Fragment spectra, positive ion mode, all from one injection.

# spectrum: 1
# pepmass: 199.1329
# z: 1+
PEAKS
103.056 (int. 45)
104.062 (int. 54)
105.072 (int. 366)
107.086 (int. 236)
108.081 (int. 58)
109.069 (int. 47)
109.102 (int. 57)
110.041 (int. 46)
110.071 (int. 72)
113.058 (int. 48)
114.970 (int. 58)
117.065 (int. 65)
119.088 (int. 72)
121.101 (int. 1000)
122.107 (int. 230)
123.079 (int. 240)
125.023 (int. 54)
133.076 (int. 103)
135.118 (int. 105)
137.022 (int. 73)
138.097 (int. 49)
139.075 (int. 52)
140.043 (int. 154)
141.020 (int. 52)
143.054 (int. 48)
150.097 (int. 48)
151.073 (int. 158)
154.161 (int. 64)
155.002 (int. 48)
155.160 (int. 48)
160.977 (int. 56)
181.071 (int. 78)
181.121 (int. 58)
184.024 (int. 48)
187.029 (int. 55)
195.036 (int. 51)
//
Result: Ion formula C11H19O3+; adduct and structure open. RT = 2.5 min

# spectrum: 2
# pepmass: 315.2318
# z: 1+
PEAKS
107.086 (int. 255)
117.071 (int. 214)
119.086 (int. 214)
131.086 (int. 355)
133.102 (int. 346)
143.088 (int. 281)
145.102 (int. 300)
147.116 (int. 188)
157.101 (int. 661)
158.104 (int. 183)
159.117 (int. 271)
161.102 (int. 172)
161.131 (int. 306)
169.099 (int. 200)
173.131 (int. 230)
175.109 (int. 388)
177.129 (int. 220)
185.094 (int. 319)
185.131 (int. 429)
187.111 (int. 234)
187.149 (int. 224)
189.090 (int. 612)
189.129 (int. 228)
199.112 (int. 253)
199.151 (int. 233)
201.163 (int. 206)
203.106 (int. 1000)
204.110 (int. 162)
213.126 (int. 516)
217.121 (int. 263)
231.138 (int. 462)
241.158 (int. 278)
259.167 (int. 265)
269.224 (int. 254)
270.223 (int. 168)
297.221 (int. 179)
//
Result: Main product ions: 203.106 C13H15O2+, 189.090 C12H13O2+, 157.101 C12H13+. Ion formula C21H31O2+; adduct and structure open. RT = 3.8 min

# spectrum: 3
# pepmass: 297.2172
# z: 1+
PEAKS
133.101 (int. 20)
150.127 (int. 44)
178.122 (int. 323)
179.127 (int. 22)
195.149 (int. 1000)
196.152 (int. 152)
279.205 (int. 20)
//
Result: C16H29N2O3+; most likely C16H28N2O3 as [M+H]+. No structure assigned. RT = 4.4 min

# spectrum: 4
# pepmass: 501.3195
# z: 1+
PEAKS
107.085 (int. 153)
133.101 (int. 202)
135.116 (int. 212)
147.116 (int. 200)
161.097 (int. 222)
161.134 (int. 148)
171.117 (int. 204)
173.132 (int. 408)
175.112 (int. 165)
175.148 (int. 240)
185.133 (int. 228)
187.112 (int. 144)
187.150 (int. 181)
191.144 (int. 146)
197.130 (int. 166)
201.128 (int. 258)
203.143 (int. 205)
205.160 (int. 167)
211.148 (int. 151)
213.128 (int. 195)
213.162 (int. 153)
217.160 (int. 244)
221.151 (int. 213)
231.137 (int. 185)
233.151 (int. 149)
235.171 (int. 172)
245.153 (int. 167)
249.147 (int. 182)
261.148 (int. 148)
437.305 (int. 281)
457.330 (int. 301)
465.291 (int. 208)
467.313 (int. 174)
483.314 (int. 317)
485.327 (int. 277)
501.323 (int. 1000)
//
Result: Assigned ions: 457.330 C29H45O4+, 173.132 C13H17+. Ion formula C30H45O6+; adduct and structure open. RT = 4.5 min

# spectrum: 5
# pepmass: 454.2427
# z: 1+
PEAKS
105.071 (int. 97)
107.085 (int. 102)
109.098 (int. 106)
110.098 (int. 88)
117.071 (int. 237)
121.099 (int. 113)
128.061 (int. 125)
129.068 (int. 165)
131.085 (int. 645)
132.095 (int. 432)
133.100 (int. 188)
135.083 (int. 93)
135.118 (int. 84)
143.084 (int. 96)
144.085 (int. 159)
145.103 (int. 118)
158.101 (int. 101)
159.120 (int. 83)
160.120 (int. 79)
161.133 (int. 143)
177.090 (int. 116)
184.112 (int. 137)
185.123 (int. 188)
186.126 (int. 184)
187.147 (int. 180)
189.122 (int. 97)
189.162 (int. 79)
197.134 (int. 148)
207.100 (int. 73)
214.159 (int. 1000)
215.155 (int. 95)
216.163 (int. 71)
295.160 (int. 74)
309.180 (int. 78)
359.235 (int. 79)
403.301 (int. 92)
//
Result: Ion formula C23H36NO8+; adduct and structure open. RT = 5.2 min

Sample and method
Organism: Atta texana
Mass spectrometer: maXis
Study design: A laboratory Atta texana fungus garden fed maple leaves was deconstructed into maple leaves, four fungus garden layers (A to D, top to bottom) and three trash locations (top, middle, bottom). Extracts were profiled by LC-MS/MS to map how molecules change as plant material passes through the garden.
Setting: fungus garden layer B
Material: fungus garden
Method: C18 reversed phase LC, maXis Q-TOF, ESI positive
Extract: dichloromethane-methanol (2:1)
Data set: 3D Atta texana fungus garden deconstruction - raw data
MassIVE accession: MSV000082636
